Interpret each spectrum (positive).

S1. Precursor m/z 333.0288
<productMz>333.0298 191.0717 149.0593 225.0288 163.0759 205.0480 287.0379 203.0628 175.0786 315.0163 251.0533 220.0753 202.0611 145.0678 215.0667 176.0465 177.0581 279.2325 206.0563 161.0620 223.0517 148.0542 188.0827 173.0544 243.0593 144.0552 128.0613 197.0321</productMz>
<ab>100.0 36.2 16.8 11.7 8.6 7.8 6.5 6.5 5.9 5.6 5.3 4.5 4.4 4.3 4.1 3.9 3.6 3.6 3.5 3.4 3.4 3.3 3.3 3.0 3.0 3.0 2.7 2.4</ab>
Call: Best structure, with high confidence: COc1cc(OC)c2c(=O)oc(CC(O)C(Cl)Cl)cc2c1 (C14H14Cl2O5, [M+H]+). Likely class: Isocoumarins and derivatives. RT = 1150 s.
Annotated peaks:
  m/z 333.0298 C14H15Cl2O5+ precursor
  m/z 223.0517 C12H12ClO2+
  m/z 203.0628 C13H12Cl+
  m/z 191.0717 C11H11O3+
  m/z 176.0465 C10H8O3+•
  m/z 163.0759 C10H11O2+
  m/z 149.0593 C9H9O2+
Structure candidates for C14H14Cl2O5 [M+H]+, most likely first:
  COc1cc(OC)c2c(=O)oc(CC(O)C(Cl)Cl)cc2c1 100%
  none of these 0%

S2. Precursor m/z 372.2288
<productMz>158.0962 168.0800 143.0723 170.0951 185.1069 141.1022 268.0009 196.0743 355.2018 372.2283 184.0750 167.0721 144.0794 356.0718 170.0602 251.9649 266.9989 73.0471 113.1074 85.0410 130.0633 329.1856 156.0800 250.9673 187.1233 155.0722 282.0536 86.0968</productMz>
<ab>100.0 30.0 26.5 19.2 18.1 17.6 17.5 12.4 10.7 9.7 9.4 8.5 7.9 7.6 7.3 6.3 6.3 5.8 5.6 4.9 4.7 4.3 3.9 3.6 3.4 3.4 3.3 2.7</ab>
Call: C21H30N3O3+; most likely C21H29N3O3 as [M+H]+. No structure assigned. RT = 1155 s.
Annotated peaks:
  m/z 372.2283 C21H30N3O3+ precursor
  m/z 355.2018 C21H27N2O3+
  m/z 329.1856 C19H25N2O3+
  m/z 185.1069 C12H13N2+
  m/z 184.0750 C12H10NO+
  m/z 170.0602 C11H8NO+
  m/z 168.0800 C12H10N+
  m/z 158.0962 C11H12N+
  m/z 143.0723 C10H9N+•
  m/z 141.1022 C7H13N2O+
  m/z 113.1074 C6H13N2+
  m/z 85.0410 C3H5N2O+

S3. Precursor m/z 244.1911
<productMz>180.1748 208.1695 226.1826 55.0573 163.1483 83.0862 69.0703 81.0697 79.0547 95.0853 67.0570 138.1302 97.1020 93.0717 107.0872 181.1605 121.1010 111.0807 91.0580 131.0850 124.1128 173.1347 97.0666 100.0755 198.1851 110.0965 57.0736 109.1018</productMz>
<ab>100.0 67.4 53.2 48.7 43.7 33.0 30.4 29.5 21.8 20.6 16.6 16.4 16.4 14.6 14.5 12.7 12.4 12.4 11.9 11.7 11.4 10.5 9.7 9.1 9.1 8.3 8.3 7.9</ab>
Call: C13H26NO3+; most likely C13H25NO3 as [M+H]+. No structure assigned. Likely class: Fatty Acyls. RT = 1168 s.
Annotated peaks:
  m/z 208.1695 C13H22NO+
  m/z 198.1851 C12H24NO+
  m/z 180.1748 C12H22N+
  m/z 163.1483 C12H19+
  m/z 131.0850 C10H11+
  m/z 124.1128 C8H14N+
  m/z 121.1010 C9H13+
  m/z 111.0807 C7H11O+
  m/z 110.0965 C7H12N+
  m/z 109.1018 C8H13+
  m/z 100.0755 C5H10NO+
  m/z 97.1020 C7H13+
  m/z 95.0853 C7H11+
  m/z 83.0862 C6H11+
  m/z 81.0697 C6H9+
  m/z 79.0547 C6H7+
  m/z 69.0703 C5H9+
Structure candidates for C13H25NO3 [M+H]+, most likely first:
  13-amino-13-oxotridecanoic acid, NC(=O)CCCCCCCCCCCC(=O)O (in silico) 21%
  none of these 79%

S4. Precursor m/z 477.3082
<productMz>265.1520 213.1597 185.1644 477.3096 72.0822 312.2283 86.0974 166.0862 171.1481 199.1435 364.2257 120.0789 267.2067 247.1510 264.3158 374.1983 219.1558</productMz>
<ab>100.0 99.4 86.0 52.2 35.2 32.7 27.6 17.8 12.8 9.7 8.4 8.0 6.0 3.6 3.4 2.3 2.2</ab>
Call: C25H41N4O5+; most likely C25H40N4O5 as [M+H]+. No structure assigned. Likely class: Polypeptides. RT = 1177 s.
Annotated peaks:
  m/z 477.3096 C25H41N4O5+ precursor
  m/z 312.2283 C16H30N3O3+
  m/z 267.2067 C15H27N2O2+
  m/z 265.1520 C9H21N4O5+
  m/z 213.1597 C11H21N2O2+
  m/z 199.1435 C10H19N2O2+
  m/z 185.1644 C10H21N2O+
  m/z 166.0862 C9H12NO2+
  m/z 86.0974 C5H12N+
Structure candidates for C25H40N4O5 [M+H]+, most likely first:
  CC(C)CC(N)C(=O)NC(C(=O)NC(C(=O)NC(Cc1ccccc1)C(=O)O)C(C)C)C(C)C (in silico) 11%
  CCC(C)C(N)C(=O)NC(C(=O)NC(C(=O)NC(Cc1ccccc1)C(=O)O)C(C)C)C(C)C (in silico) 7%
  none of these 82%

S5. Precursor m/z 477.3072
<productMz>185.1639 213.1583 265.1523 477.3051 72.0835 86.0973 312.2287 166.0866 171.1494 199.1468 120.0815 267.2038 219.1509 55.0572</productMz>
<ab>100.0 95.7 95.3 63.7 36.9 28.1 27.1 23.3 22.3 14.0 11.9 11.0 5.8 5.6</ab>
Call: C25H41N4O5+; most likely C25H40N4O5 as [M+H]+. No structure assigned. Likely class: Polypeptides. RT = 1178 s.
Annotated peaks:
  m/z 477.3051 C25H41N4O5+ precursor
  m/z 312.2287 C16H30N3O3+
  m/z 267.2038 C10H27N4O4+
  m/z 265.1523 C9H21N4O5+
  m/z 219.1509 C13H19N2O+
  m/z 185.1639 C10H21N2O+
  m/z 171.1494 C9H19N2O+
  m/z 166.0866 C9H12NO2+
  m/z 120.0815 C8H10N+
  m/z 86.0973 C5H12N+
Structure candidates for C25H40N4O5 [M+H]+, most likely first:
  CC(C)CC(N)C(=O)NC(C(=O)NC(C(=O)NC(Cc1ccccc1)C(=O)O)C(C)C)C(C)C (in silico) 11%
  CCC(C)C(N)C(=O)NC(C(=O)NC(C(=O)NC(Cc1ccccc1)C(=O)O)C(C)C)C(C)C (in silico) 7%
  none of these 82%

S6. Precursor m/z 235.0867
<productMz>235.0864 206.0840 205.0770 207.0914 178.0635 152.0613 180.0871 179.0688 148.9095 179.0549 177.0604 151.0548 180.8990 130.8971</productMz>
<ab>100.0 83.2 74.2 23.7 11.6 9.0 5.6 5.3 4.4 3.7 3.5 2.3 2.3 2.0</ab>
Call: C15H11N2O+; most likely C15H10N2O as [M+H]+. No structure assigned. RT = 1183 s.
Annotated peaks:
  m/z 235.0864 C15H11N2O+ precursor
  m/z 207.0914 C14H11N2+
  m/z 206.0840 C14H10N2+•
  m/z 205.0770 C14H9N2+
  m/z 152.0613 C12H8+•
Structure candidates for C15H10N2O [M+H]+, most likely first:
  1-(furan-3-yl)-9H-pyrido[3,4-b]indole, c1ccc2c(c1)[nH]c1c(-c3ccoc3)nccc12 8%
  2,10-dihydropyrrolo[2,3-a]carbazole-3-carbaldehyde, O=CC1=c2ccc3c([nH]c4ccccc43)c2=NC1 4%
  1-(furan-2-yl)-9H-pyrido[3,4-b]indole, c1coc(-c2nccc3c2[nH]c2ccccc23)c1 4%
  none of these 84%

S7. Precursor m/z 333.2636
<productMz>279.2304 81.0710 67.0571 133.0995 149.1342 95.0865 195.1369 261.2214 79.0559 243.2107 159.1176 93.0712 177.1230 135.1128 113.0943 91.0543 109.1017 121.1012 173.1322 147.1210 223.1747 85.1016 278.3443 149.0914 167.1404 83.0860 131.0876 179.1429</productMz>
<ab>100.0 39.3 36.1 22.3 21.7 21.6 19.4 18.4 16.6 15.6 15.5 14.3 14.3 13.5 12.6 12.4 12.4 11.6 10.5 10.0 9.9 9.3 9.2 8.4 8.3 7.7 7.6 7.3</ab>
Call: C18H37O5+; most likely C18H36O5 as [M+H]+. No structure assigned. RT = 1240 s.
Annotated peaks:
  m/z 279.2304 C18H31O2+
  m/z 261.2214 C18H29O+
  m/z 243.2107 C18H27+
  m/z 179.1429 C12H19O+
  m/z 173.1322 C13H17+
  m/z 159.1176 C12H15+
  m/z 121.1012 C9H13+
  m/z 109.1017 C8H13+
  m/z 95.0865 C7H11+
  m/z 91.0543 C7H7+
  m/z 85.1016 C6H13+
  m/z 83.0860 C6H11+
  m/z 81.0710 C6H9+
Structure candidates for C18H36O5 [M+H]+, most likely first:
  CCCCCC(O)C(O)CC(O)CCCCCCCCC(=O)O (in silico) 5%
  9,10,13-trihydroxystearic acid, CCCCCC(O)CCC(O)C(O)CCCCCCCC(=O)O 4%
  9,12,13-trihydroxyoctadecanoic acid, CCCCCC(O)C(O)CCC(O)CCCCCCCC(=O)O (in silico) 3%
  none of these 88%

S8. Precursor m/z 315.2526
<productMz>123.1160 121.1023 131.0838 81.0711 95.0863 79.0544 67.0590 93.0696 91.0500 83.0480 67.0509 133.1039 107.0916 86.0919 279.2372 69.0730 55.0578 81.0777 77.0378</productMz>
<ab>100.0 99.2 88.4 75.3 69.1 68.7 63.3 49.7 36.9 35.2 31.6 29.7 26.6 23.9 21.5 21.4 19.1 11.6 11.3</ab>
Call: The ion is C18H35O4+. Likely class: Fatty Acyls. RT = 1253 s.
Annotated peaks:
  m/z 123.1160 C9H15+
  m/z 121.1023 C9H13+
  m/z 95.0863 C7H11+
  m/z 93.0696 C7H9+
  m/z 81.0711 C6H9+
  m/z 79.0544 C6H7+
  m/z 77.0378 C6H5+

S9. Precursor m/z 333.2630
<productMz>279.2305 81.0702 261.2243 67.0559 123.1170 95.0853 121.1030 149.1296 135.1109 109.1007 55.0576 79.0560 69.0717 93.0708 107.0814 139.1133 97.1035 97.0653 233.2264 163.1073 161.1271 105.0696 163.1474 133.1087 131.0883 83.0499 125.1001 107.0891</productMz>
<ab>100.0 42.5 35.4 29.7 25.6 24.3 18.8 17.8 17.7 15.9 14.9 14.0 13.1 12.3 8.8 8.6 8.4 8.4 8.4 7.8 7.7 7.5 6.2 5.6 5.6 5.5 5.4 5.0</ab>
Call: The ion is C18H37O5+. Another ion of the same compound would help confirm this. RT = 1253 s.
Annotated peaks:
  m/z 279.2305 C18H31O2+
  m/z 233.2264 C17H29+
  m/z 163.1474 C12H19+
  m/z 123.1170 C9H15+
  m/z 109.1007 C8H13+
  m/z 105.0696 C8H9+
  m/z 97.0653 C6H9O+
  m/z 95.0853 C7H11+
  m/z 93.0708 C7H9+
  m/z 83.0499 C5H7O+
  m/z 81.0702 C6H9+

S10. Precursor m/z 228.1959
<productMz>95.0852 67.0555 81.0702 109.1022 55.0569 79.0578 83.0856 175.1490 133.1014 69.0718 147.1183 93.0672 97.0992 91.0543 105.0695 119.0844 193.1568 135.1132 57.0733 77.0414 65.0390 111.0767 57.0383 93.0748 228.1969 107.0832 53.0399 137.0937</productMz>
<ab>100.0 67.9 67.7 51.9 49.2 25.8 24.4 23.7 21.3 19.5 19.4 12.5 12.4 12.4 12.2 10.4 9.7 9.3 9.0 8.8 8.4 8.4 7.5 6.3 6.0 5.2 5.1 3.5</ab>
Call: The ion is C13H26NO2+. RT = 1294 s.
Annotated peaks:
  m/z 228.1969 C13H26NO2+ precursor
  m/z 175.1490 C13H19+
  m/z 133.1014 C10H13+
  m/z 109.1022 C8H13+
  m/z 105.0695 C8H9+
  m/z 95.0852 C7H11+
  m/z 91.0543 C7H7+
  m/z 83.0856 C6H11+
  m/z 81.0702 C6H9+
  m/z 67.0555 C5H7+
  m/z 65.0390 C5H5+

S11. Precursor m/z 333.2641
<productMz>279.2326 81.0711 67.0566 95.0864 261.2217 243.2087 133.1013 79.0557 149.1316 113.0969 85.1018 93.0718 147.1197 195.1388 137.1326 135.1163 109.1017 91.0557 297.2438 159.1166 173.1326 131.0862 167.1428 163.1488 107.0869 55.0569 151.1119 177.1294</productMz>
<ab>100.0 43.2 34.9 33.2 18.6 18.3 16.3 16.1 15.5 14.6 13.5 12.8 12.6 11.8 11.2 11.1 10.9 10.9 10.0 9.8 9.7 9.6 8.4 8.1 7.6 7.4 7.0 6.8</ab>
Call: The ion is C18H37O5+. Another ion of the same compound would help confirm this. RT = 1300 s.
Annotated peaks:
  m/z 297.2438 C18H33O3+
  m/z 279.2326 C18H31O2+
  m/z 261.2217 C18H29O+
  m/z 173.1326 C13H17+
  m/z 167.1428 C11H19O+
  m/z 163.1488 C12H19+
  m/z 159.1166 C12H15+
  m/z 151.1119 C10H15O+
  m/z 149.1316 C11H17+
  m/z 137.1326 C10H17+
  m/z 135.1163 C10H15+
  m/z 133.1013 C10H13+
  m/z 131.0862 C10H11+
  m/z 113.0969 C7H13O+
  m/z 109.1017 C8H13+
  m/z 107.0869 C8H11+
  m/z 95.0864 C7H11+
  m/z 85.1018 C6H13+
  m/z 81.0711 C6H9+

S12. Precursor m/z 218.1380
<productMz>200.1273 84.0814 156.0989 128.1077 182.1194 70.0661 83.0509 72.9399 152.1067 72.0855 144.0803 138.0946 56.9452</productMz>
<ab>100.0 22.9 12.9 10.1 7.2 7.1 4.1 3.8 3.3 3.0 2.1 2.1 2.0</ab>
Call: The ion is C10H20NO4+. RT = 1496 s.
Annotated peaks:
  m/z 200.1273 C10H18NO3+
  m/z 128.1077 C7H14NO+
  m/z 84.0814 C5H10N+
  m/z 70.0661 C4H8N+

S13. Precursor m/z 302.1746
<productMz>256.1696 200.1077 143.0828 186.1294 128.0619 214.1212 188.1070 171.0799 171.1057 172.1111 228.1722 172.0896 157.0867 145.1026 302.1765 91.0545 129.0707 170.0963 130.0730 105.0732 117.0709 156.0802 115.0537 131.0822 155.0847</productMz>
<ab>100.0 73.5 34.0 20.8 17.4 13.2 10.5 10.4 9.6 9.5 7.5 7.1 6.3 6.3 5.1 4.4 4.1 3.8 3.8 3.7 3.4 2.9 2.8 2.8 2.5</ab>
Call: C18H24NO3+; most likely C18H23NO3 as [M+H]+. No structure assigned. RT = 1498 s.
Annotated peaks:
  m/z 302.1765 C18H24NO3+ precursor
  m/z 256.1696 C17H22NO+
  m/z 200.1077 C13H14NO+
  m/z 188.1070 C12H14NO+
  m/z 172.1111 C12H14N+
  m/z 171.0799 C12H11O+
  m/z 157.0867 C8H13O3+
  m/z 129.0707 C10H9+
  m/z 128.0619 C10H8+•
  m/z 91.0545 C7H7+

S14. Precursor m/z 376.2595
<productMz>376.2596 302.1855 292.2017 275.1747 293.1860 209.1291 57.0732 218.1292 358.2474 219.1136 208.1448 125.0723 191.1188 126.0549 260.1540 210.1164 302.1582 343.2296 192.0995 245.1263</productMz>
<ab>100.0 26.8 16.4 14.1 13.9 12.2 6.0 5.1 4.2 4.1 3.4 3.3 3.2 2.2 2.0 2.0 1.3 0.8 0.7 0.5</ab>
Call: The ion is C21H34N3O3+. Likely class: Benzene and substituted derivatives. RT = 1502 s.
Annotated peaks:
  m/z 376.2596 C21H34N3O3+ precursor
  m/z 358.2474 C21H32N3O2+
  m/z 302.1855 C17H24N3O2+
  m/z 293.1860 C16H25N2O3+
  m/z 292.2017 C16H26N3O2+
  m/z 275.1747 C16H23N2O2+
  m/z 219.1136 C12H15N2O2+
  m/z 218.1292 C12H16N3O+
  m/z 209.1291 C11H17N2O2+
  m/z 208.1448 C11H18N3O+
  m/z 191.1188 C11H15N2O+
  m/z 126.0549 C6H8NO2+
  m/z 125.0723 C6H9N2O+

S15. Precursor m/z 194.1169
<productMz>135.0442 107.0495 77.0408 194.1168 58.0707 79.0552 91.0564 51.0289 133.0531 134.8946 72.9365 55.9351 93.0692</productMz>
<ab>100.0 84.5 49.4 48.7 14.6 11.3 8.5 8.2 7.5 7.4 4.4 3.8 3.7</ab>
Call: The ion is C11H16NO2+. RT = 1509 s.
Annotated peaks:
  m/z 194.1168 C11H16NO2+ precursor
  m/z 135.0442 C8H7O2+
  m/z 107.0495 C7H7O+
  m/z 79.0552 C6H7+

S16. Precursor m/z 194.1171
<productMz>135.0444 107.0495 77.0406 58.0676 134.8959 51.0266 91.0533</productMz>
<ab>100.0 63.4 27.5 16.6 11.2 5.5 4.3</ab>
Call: The ion is C11H16NO2+. RT = 1513 s.
Annotated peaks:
  m/z 135.0444 C8H7O2+
  m/z 107.0495 C7H7O+
  m/z 91.0533 C7H7+

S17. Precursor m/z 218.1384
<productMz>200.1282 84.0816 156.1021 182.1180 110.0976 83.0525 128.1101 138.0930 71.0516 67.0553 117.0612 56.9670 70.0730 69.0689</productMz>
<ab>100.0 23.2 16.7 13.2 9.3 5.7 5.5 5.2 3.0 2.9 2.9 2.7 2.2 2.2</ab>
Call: The ion is C10H20NO4+. RT = 1517 s.
Annotated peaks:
  m/z 200.1282 C10H18NO3+
  m/z 182.1180 C10H16NO2+
  m/z 156.1021 C8H14NO2+
  m/z 110.0976 C7H12N+
  m/z 84.0816 C5H10N+

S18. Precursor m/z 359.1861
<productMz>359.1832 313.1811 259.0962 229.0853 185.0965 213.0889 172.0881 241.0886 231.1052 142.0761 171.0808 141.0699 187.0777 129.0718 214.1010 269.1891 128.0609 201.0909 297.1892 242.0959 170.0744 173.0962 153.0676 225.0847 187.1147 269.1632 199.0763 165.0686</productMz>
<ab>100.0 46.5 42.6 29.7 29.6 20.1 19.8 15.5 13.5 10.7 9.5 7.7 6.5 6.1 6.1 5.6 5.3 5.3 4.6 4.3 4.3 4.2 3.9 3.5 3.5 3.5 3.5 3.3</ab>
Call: C21H27O5+; most likely C21H26O5 as [M+H]+. No structure assigned. RT = 1525 s.
Annotated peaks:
  m/z 359.1832 C21H27O5+ precursor
  m/z 313.1811 C20H25O3+
  m/z 269.1891 C19H25O+
  m/z 259.0962 C15H15O4+
  m/z 229.0853 C14H13O3+
  m/z 201.0909 C13H13O2+
  m/z 199.0763 C13H11O2+
  m/z 185.0965 C13H13O+
  m/z 173.0962 C12H13O+
  m/z 172.0881 C12H12O+•
  m/z 171.0808 C12H11O+
  m/z 141.0699 C11H9+

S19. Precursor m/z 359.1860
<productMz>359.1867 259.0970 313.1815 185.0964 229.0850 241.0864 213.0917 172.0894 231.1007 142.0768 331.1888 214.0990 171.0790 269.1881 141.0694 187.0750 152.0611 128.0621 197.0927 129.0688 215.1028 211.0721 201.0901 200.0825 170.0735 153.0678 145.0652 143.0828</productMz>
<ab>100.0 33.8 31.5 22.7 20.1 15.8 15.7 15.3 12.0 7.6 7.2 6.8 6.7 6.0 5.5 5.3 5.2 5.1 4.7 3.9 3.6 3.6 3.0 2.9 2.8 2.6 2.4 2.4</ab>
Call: C21H27O5+; most likely C21H26O5 as [M+H]+. No structure assigned. RT = 1527 s.
Annotated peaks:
  m/z 359.1867 C21H27O5+ precursor
  m/z 331.1888 C20H27O4+
  m/z 313.1815 C20H25O3+
  m/z 259.0970 C15H15O4+
  m/z 241.0864 C15H13O3+
  m/z 231.1007 C14H15O3+
  m/z 229.0850 C14H13O3+
  m/z 214.0990 C14H14O2+•
  m/z 213.0917 C14H13O2+
  m/z 201.0901 C13H13O2+
  m/z 187.0750 C12H11O2+
  m/z 185.0964 C13H13O+
  m/z 172.0894 C12H12O+•
  m/z 145.0652 C10H9O+
  m/z 141.0694 C11H9+
  m/z 128.0621 C10H8+•

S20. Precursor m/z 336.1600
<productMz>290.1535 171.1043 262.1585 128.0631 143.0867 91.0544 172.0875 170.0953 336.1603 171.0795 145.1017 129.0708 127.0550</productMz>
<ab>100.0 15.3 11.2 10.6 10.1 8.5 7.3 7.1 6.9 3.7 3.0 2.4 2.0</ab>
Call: C21H22NO3+; most likely C21H21NO3 as [M+H]+. No structure assigned. RT = 1531 s.
Annotated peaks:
  m/z 336.1603 C21H22NO3+ precursor
  m/z 290.1535 C20H20NO+
  m/z 262.1585 C19H20N+
  m/z 171.1043 C12H13N+•
  m/z 143.0867 C11H11+
  m/z 128.0631 C10H8+•
  m/z 91.0544 C7H7+

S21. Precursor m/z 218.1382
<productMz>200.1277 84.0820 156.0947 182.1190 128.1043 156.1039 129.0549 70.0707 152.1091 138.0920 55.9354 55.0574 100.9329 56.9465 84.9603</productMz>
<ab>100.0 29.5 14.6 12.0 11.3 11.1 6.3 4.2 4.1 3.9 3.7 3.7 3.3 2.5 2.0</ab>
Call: The ion is C10H20NO4+. RT = 1712 s.
Annotated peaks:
  m/z 200.1277 C10H18NO3+
  m/z 182.1190 C10H16NO2+
  m/z 129.0549 C6H9O3+
  m/z 84.0820 C5H10N+

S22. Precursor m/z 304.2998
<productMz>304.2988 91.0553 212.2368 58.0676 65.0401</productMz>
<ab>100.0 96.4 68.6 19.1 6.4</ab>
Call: Benzododecinium, CCCCCCCCCCCC[N+](C)(C)Cc1ccccc1 or a close isomer (C21H38N, [M]+). RT = 1768 s.
Annotated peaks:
  m/z 304.2988 C21H38N+ precursor
  m/z 212.2368 C14H30N+
  m/z 91.0553 C7H7+
Structure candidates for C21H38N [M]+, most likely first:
  Benzododecinium, CCCCCCCCCCCC[N+](C)(C)Cc1ccccc1 48%
  none of these 52%

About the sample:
Source given for the study: vinegar
Mass spectrometer: Agilent 5977B,  TripleTOF5600
Material: commercial vinegar
Project: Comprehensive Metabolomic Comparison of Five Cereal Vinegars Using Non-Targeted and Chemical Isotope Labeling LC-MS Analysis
Keywords: GC-MS, LC-MS
Accession: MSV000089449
